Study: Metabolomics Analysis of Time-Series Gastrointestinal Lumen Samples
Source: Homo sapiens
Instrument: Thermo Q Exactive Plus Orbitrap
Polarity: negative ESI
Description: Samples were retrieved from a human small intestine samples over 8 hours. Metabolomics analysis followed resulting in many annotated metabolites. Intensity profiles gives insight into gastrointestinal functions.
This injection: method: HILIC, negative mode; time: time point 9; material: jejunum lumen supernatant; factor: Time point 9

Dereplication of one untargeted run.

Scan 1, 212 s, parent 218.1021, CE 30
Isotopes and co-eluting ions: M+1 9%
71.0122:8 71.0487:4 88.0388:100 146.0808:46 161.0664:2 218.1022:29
Best structure, with high confidence: pantothenic acid, CC(C)(CO)C(O)C(=O)NCCC(=O)O (C9H17NO5, [M-H]-). Likely class: Organooxygen compounds. Estimated probability 0.97.
Structure candidates for C9H17NO5 [M-H]-, most likely first: pantothenic acid, CC(C)(CO)C(O)C(=O)NCCC(=O)O (97%); other (3%)
Fragment ions: m/z 218.1022 C9H16NO5- (precursor); m/z 146.0808 C6H12NO3- (*NC(=O)C(O)C(C)(C)CO); m/z 88.0388 C3H6NO2-; m/z 71.0122 C3H3O2-

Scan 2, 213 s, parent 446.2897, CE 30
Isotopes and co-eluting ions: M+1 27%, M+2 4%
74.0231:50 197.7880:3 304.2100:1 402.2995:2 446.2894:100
Ion C26H40NO5-, likely [M-H]- of C26H41NO5; structure open. Likely class: Steroids and steroid derivatives. Estimated probability 0.95.
Structure candidates for C26H41NO5 [M-H]-, most likely first: 7-oxo-glycolithocholate, CC(CCC(=O)NCC(=O)O)C1CCC2C3C(=O)CC4CC(O)CCC4(C)C3CCC12C (20%); CC(CCC(=O)NCC(=O)O)C1CCC2C3CCC4CC(=O)CCC4(C)C3CC(O)C12C (in silico) (5%); other (75%)
Fragment ions: m/z 446.2894 C26H40NO5- (precursor); m/z 402.2995 C25H40NO3- (CO2 lost); m/z 74.0231 C2H4NO2-

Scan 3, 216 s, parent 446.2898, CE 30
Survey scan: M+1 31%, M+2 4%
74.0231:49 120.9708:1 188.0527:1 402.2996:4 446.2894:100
Ion C26H40NO5-, likely [M-H]- of C26H41NO5; structure open. Estimated probability 0.90.
Structure candidates for C26H41NO5 [M-H]-, most likely first: 7-oxo-glycolithocholate, CC(CCC(=O)NCC(=O)O)C1CCC2C3C(=O)CC4CC(O)CCC4(C)C3CCC12C (16%); CC(CCC(=O)NCC(=O)O)C1CCC2C3C(O)CC4CC(=O)CCC4(C)C3CCC12C (in silico) (7%); CC(CCC(=O)NCC(=O)O)C1CCC2C3CCC4CC(O)CCC4(C)C3CC(=O)C12C (in silico) (3%); CC(CCC(=O)NCC(=O)O)C1CCC2C3CCC4CC(=O)CCC4(C)C3CC(O)C12C (in silico) (3%); other (71%)
Fragment ions: m/z 446.2894 C26H40NO5- (precursor); m/z 402.2996 C25H40NO3- (CO2 lost); m/z 74.0231 C2H4NO2-

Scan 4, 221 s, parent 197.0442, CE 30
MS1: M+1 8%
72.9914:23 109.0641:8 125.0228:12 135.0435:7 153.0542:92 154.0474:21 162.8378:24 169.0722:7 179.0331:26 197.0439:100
Ion C9H9O5-, likely [M-H]- of C9H10O5; structure open. Estimated probability 0.99.
Fragment ions: m/z 197.0439 C9H9O5- (precursor); m/z 179.0331 C9H7O4- (H2O lost); m/z 153.0542 C8H9O3- (CO2 lost); m/z 135.0435 C8H7O2- (CH2O3 lost); m/z 125.0228 C6H5O3- (C3H4O2 lost); m/z 109.0641 C7H9O- (C2O4 lost); m/z 72.9914 C2HO3-

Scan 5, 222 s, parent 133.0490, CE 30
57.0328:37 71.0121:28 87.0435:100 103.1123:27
Composition C5H9O4-; not identified further. Estimated probability 0.92.
Fragment ions: m/z 87.0435 C4H7O2- (CH2O2 lost); m/z 71.0121 C3H3O2- (C2H6O2 lost)

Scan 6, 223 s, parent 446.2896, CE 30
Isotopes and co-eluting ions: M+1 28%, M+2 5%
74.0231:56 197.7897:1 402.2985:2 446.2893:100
Ion C26H40NO5-, likely [M-H]- of C26H41NO5; structure open. Estimated probability 0.95.
Structure candidates for C26H41NO5 [M-H]-, most likely first: 7-oxo-glycolithocholate, CC(CCC(=O)NCC(=O)O)C1CCC2C3C(=O)CC4CC(O)CCC4(C)C3CCC12C (20%); CC(CCC(=O)NCC(=O)O)C1CCC2C3CCC4CC(=O)CCC4(C)C3CC(O)C12C (in silico) (5%); other (75%)
Fragment ions: m/z 446.2893 C26H40NO5- (precursor); m/z 402.2985 C25H40NO3- (CO2 lost); m/z 74.0231 C2H4NO2-

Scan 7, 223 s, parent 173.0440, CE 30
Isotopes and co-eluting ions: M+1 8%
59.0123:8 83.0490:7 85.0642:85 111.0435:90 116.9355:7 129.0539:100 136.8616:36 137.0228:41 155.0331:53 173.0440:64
Ion C7H9O5-, likely [M-H]- of C7H10O5; structure open. Estimated probability 0.99.
Structure candidates for C7H10O5 [M-H]-, most likely first: 4-oxoheptanedioic acid, O=C(O)CCC(=O)CCC(=O)O (34%); 2-Oxoheptanedioic acid, O=C(O)CCCCC(=O)C(=O)O (9%); O=CC(CCC(=O)O)CC(=O)O (in silico) (7%); 2-(3-oxopropyl)butanedioic acid, O=CCCC(CC(=O)O)C(=O)O (3%); other (47%)
Fragment ions: m/z 173.0440 C7H9O5- (precursor); m/z 155.0331 C7H7O4- (H2O lost); m/z 137.0228 C7H5O3- (2 H2O lost); m/z 129.0539 C6H9O3- (CO2 lost); m/z 111.0435 C6H7O2- (CH2O3 lost); m/z 85.0642 C5H9O- (C2O4 lost); m/z 83.0490 C5H7O- (C2H2O4 lost); m/z 59.0123 C2H3O2-

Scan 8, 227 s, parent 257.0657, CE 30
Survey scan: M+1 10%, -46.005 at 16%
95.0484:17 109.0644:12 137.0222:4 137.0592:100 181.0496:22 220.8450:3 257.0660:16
Composition C11H13O7-; not identified further. Estimated probability 1.00.
Fragment ions: m/z 257.0660 C11H13O7- (precursor); m/z 181.0496 C9H9O4- (C2H4O3 lost); m/z 137.0592 C8H9O2-; m/z 109.0644 C7H9O-; m/z 95.0484 C6H7O-

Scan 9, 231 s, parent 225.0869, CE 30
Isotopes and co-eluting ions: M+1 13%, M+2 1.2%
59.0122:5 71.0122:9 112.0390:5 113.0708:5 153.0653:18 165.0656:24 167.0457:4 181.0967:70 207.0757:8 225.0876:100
Composition C10H13N2O4-; not identified further. Estimated probability 1.00.
Fragment ions: m/z 225.0876 C10H13N2O4- (precursor); m/z 207.0757 C10H11N2O3- (H2O lost); m/z 181.0967 C9H13N2O2- (CO2 lost); m/z 167.0457 C7H7N2O3- (C3H6O lost); m/z 165.0656 C8H9N2O2- (C2H4O2 lost); m/z 153.0653 C7H9N2O2- (C3H4O2 lost); m/z 113.0708 C5H9N2O-; m/z 112.0390 C5H6NO2-; m/z 71.0122 C3H3O2-

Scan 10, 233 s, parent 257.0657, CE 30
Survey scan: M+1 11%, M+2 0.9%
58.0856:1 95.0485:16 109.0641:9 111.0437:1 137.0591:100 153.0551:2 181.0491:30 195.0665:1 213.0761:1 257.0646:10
Ion C11H13O7-, likely [M-H]- of C11H14O7; structure open. Estimated probability 0.77.
Fragment ions: m/z 257.0646 C11H13O7- (precursor); m/z 181.0491 C9H9O4- (C2H4O3 lost); m/z 137.0591 C8H9O2-; m/z 109.0641 C7H9O-; m/z 95.0485 C6H7O-

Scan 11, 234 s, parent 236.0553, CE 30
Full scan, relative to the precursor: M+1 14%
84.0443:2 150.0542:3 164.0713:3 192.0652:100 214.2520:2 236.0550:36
Ion C11H10NO5-, likely [M-H]- of C11H11NO5; structure open. Estimated probability 0.91.
Fragment ions: m/z 236.0550 C11H10NO5- (precursor); m/z 192.0652 C10H10NO3- (CO2 lost)

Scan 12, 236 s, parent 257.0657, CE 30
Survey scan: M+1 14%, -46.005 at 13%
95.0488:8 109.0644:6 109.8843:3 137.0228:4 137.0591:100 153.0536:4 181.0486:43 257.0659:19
Composition C11H13O7-; not identified further. Estimated probability 1.00.
Fragment ions: m/z 257.0659 C11H13O7- (precursor); m/z 181.0486 C9H9O4- (C2H4O3 lost); m/z 153.0536 C8H9O3-; m/z 137.0591 C8H9O2-; m/z 109.0644 C7H9O-; m/z 95.0488 C6H7O-

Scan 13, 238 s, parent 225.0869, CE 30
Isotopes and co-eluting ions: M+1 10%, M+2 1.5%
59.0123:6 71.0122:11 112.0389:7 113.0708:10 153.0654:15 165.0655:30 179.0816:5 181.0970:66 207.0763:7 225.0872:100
Composition C10H13N2O4-; not identified further. Estimated probability 1.00.
Fragment ions: m/z 225.0872 C10H13N2O4- (precursor); m/z 207.0763 C10H11N2O3- (H2O lost); m/z 181.0970 C9H13N2O2- (CO2 lost); m/z 179.0816 C9H11N2O2- (CH2O2 lost); m/z 165.0655 C8H9N2O2- (C2H4O2 lost); m/z 153.0654 C7H9N2O2- (C3H4O2 lost); m/z 113.0708 C5H9N2O-; m/z 112.0389 C5H6NO2-; m/z 71.0122 C3H3O2-; m/z 59.0123 C2H3O2-

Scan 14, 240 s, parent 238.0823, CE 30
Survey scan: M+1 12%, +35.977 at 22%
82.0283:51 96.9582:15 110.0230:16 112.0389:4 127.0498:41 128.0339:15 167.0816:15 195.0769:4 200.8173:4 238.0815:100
Composition C10H12N3O4-; not identified further. Likely class: Carboxylic acids and derivatives. Estimated probability 1.00.
Fragment ions: m/z 238.0815 C10H12N3O4- (precursor); m/z 195.0769 C9H11N2O3- (HNCO lost); m/z 167.0816 C8H11N2O2- (C2HNO2 lost); m/z 128.0339 C5H6NO3-; m/z 127.0498 C5H7N2O2-; m/z 112.0389 C5H6NO2-; m/z 110.0230 C5H4NO2-; m/z 82.0283 C4H4NO-

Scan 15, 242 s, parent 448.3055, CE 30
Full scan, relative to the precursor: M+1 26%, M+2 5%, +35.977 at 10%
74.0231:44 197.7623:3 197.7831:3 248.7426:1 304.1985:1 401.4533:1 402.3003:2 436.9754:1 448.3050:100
Composition C26H42NO5-; not identified further. Likely class: Steroids and steroid derivatives. Estimated probability 1.00.
Fragment ions: m/z 448.3050 C26H42NO5- (precursor); m/z 74.0231 C2H4NO2-

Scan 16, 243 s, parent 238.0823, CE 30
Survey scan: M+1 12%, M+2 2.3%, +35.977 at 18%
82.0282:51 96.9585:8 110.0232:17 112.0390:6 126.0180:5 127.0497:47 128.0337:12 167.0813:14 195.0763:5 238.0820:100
Composition C10H12N3O4-; not identified further. Likely class: Carboxylic acids and derivatives. Estimated probability 1.00.
Fragment ions: m/z 238.0820 C10H12N3O4- (precursor); m/z 195.0763 C9H11N2O3- (HNCO lost); m/z 167.0813 C8H11N2O2- (C2HNO2 lost); m/z 128.0337 C5H6NO3-; m/z 127.0497 C5H7N2O2-; m/z 126.0180 C5H4NO3-; m/z 112.0390 C5H6NO2-; m/z 110.0232 C5H4NO2-; m/z 82.0282 C4H4NO-

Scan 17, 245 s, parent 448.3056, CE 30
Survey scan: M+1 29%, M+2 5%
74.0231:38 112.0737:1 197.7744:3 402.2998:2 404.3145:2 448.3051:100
Composition C26H42NO5-; not identified further. Likely class: Steroids and steroid derivatives. Estimated probability 1.00.
Fragment ions: m/z 448.3051 C26H42NO5- (precursor); m/z 404.3145 C25H42NO3- (CO2 lost); m/z 402.2998 C25H40NO3- (CH2O2 lost); m/z 74.0231 C2H4NO2-

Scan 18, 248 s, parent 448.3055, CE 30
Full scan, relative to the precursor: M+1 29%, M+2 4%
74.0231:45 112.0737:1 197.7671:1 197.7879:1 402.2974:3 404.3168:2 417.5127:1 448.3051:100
Composition C26H42NO5-; not identified further. Estimated probability 1.00.
Fragment ions: m/z 448.3051 C26H42NO5- (precursor); m/z 402.2974 C25H40NO3- (CH2O2 lost); m/z 74.0231 C2H4NO2-

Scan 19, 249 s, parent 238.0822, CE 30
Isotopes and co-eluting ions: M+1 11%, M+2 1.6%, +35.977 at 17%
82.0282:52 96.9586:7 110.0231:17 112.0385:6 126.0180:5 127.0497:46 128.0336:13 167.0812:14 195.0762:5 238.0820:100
Composition C10H12N3O4-; not identified further. Estimated probability 1.00.
Fragment ions: m/z 238.0820 C10H12N3O4- (precursor); m/z 195.0762 C9H11N2O3- (HNCO lost); m/z 167.0812 C8H11N2O2- (C2HNO2 lost); m/z 128.0336 C5H6NO3-; m/z 127.0497 C5H7N2O2-; m/z 126.0180 C5H4NO3-; m/z 112.0385 C5H6NO2-; m/z 110.0231 C5H4NO2-; m/z 82.0282 C4H4NO-

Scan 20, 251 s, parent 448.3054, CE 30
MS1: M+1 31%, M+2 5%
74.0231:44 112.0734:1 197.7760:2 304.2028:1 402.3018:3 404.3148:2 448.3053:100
Composition C26H42NO5-; not identified further. Likely class: Steroids and steroid derivatives. Estimated probability 1.00.
Fragment ions: m/z 448.3053 C26H42NO5- (precursor); m/z 74.0231 C2H4NO2-

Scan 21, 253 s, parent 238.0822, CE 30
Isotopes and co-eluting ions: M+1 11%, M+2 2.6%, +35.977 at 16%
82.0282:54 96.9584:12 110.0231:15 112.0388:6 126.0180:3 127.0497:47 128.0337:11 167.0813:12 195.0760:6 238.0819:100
Composition C10H12N3O4-; not identified further. Estimated probability 1.00.
Fragment ions: m/z 238.0819 C10H12N3O4- (precursor); m/z 195.0760 C9H11N2O3- (HNCO lost); m/z 167.0813 C8H11N2O2- (C2HNO2 lost); m/z 128.0337 C5H6NO3-; m/z 127.0497 C5H7N2O2-; m/z 126.0180 C5H4NO3-; m/z 112.0388 C5H6NO2-; m/z 110.0231 C5H4NO2-; m/z 82.0282 C4H4NO-

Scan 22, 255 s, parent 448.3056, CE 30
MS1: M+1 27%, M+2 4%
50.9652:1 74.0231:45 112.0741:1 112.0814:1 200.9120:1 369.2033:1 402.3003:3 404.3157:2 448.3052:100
Composition C26H42NO5-; not identified further. Estimated probability 1.00.
Fragment ions: m/z 448.3052 C26H42NO5- (precursor); m/z 404.3157 C25H42NO3- (CO2 lost); m/z 74.0231 C2H4NO2-

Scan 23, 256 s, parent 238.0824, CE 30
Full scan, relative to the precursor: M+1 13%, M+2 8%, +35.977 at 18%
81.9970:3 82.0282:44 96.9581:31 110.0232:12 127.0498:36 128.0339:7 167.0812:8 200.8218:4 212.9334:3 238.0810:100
Composition C10H12N3O4-; not identified further. Estimated probability 1.00.
Fragment ions: m/z 238.0810 C10H12N3O4- (precursor); m/z 167.0812 C8H11N2O2- (C2HNO2 lost); m/z 128.0339 C5H6NO3-; m/z 127.0498 C5H7N2O2-; m/z 110.0232 C5H4NO2-; m/z 82.0282 C4H4NO-

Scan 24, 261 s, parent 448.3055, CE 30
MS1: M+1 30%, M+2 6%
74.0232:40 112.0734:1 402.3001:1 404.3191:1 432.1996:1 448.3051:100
Composition C26H42NO5-; not identified further. Likely class: Steroids and steroid derivatives. Estimated probability 1.00.
Fragment ions: m/z 448.3051 C26H42NO5- (precursor); m/z 74.0232 C2H4NO2-

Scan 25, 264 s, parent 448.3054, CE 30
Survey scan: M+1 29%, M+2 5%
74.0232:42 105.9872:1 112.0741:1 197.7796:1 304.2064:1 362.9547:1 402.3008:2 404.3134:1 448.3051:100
Composition C26H42NO5-; not identified further. Estimated probability 1.00.
Fragment ions: m/z 448.3051 C26H42NO5- (precursor); m/z 74.0232 C2H4NO2-

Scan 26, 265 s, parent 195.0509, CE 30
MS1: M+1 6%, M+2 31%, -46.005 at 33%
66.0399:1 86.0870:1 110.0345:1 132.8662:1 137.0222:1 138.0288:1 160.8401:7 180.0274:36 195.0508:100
Composition C7H7N4O3-; not identified further. Estimated probability 1.00.
Fragment ions: m/z 195.0508 C7H7N4O3- (precursor); m/z 180.0274 C6H4N4O3-•

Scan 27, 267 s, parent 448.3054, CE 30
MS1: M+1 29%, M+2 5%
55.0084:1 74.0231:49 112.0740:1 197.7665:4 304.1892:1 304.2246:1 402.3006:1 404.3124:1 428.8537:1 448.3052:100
Composition C26H42NO5-; not identified further. Estimated probability 1.00.
Fragment ions: m/z 448.3052 C26H42NO5- (precursor); m/z 74.0231 C2H4NO2-

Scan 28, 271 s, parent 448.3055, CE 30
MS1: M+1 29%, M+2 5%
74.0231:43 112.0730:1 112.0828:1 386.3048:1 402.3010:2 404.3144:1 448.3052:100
Composition C26H42NO5-; not identified further. Estimated probability 1.00.
Fragment ions: m/z 448.3052 C26H42NO5- (precursor); m/z 74.0231 C2H4NO2-

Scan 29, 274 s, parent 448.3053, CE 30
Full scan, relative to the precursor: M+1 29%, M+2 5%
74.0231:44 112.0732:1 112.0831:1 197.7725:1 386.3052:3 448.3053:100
Composition C26H42NO5-; not identified further. Estimated probability 1.00.
Fragment ions: m/z 448.3053 C26H42NO5- (precursor); m/z 386.3052 C25H40NO2- (CH2O3 lost); m/z 74.0231 C2H4NO2-

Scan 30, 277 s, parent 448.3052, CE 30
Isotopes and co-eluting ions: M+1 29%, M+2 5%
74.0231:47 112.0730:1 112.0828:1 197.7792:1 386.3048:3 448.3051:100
Composition C26H42NO5-; not identified further. Likely class: Steroids and steroid derivatives. Estimated probability 1.00.
Fragment ions: m/z 448.3051 C26H42NO5- (precursor); m/z 386.3048 C25H40NO2- (CH2O3 lost); m/z 74.0231 C2H4NO2-
